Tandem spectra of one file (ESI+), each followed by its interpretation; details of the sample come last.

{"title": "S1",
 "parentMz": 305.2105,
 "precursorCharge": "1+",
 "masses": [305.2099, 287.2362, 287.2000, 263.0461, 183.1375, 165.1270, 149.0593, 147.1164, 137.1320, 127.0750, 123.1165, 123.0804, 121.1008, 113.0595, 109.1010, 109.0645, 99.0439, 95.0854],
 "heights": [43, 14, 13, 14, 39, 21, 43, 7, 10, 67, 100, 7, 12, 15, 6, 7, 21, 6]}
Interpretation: Fragments: 127.0750 C7H11O2+, 123.1165 C9H15+. Likely formula C19H28O3 ([M+H]+, ion C19H29O3+). RT = 16.8 min

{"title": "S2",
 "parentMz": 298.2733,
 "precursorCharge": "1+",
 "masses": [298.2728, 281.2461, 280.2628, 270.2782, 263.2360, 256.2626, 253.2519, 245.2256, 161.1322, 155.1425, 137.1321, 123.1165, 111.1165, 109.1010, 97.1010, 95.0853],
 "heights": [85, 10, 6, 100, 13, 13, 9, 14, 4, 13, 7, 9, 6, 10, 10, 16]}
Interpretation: Main product ions: 270.2782 C17H36NO+, 245.2256 C18H29+, 95.0853 C7H11+. The ion is C18H36NO2+. RT = 16.9 min

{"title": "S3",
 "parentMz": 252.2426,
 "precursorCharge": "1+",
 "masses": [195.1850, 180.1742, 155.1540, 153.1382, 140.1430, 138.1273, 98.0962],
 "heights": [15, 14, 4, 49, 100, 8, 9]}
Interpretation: Fragment formulas: 195.1850 C12H23N2+, 180.1742 C12H22N+, 153.1382 C9H17N2+, 140.1430 C9H18N+, 138.1273 C9H16N+, 98.0962 C6H12N+. Likely formula C15H29N3 ([M+H]+, ion C15H30N3+). RT = 17.1 min

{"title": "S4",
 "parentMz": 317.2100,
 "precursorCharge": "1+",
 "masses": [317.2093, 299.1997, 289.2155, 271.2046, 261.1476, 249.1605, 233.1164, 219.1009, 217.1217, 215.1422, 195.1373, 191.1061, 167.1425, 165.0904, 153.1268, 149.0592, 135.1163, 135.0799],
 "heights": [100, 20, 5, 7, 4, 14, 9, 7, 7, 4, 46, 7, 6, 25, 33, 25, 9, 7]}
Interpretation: Main product ions: 299.1997 C20H27O2+, 195.1373 C12H19O2+, 165.0904 C10H13O2+, 153.1268 C10H17O+, 149.0592 C9H9O2+, 135.1163 C10H15+. The ion is C20H29O3+. RT = 17.3 min

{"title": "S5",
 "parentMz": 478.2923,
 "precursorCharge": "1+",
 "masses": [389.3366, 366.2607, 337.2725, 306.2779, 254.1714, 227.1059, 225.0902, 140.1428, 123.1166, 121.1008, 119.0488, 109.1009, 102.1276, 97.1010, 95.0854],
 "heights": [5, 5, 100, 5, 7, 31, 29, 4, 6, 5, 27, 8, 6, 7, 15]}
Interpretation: Lipid: LPE 18:2 (C23H44NO7P, [M+H]+). RT = 17.5 min

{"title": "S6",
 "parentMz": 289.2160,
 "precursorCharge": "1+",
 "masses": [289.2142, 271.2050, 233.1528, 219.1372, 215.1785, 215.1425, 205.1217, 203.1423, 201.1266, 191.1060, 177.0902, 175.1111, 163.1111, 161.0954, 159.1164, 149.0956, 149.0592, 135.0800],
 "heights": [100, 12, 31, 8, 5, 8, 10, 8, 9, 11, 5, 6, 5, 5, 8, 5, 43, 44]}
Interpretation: Fragments: 149.0592 C9H9O2+, 135.0800 C9H11O+. The ion is C19H29O2+. RT = 17.5 min

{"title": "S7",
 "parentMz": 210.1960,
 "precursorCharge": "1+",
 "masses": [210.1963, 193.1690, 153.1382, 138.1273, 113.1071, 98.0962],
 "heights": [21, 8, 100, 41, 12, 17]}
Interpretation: Fragment formulas: 153.1382 C9H17N2+, 138.1273 C9H16N+, 113.1071 C6H13N2+, 98.0962 C6H12N+. Likely formula C12H23N3 ([M+H]+, ion C12H24N3+). RT = 17.7 min

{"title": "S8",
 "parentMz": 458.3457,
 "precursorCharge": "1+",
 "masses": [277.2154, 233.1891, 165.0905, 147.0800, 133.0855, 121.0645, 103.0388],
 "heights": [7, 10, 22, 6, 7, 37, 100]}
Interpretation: Fragments: 121.0645 C8H9O+, 103.0388 C4H7O3+. Likely formula C25H44O6 ([M+NH4]+, ion C25H48NO6+). RT = 17.7 min.
Ranked candidates for C25H44O6 [M+NH4]+: CCCCCCC(C)(C)c1ccc(OCCOCCOCCOCCOCCO)cc1, p=39%; CCCCCCCCCc1ccc(OCCOCCOCCOCCOCCO)cc1, p=16%; none of these, p=45%

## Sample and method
Species: Homo sapiens
Instrument: LTQ Orbitrap Velos
Preparation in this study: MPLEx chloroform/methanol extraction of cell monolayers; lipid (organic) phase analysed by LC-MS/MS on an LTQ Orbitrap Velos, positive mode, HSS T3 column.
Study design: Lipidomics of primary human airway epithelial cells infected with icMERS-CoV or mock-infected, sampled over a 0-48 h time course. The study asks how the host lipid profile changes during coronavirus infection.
Run details: material: primary human airway epithelial cells; time: 24 h; method: lipidomics LC-MS/MS positive mode, HSS T3 column, LTQ Orbitrap Velos; treatment: icMERS-CoV infection
Title: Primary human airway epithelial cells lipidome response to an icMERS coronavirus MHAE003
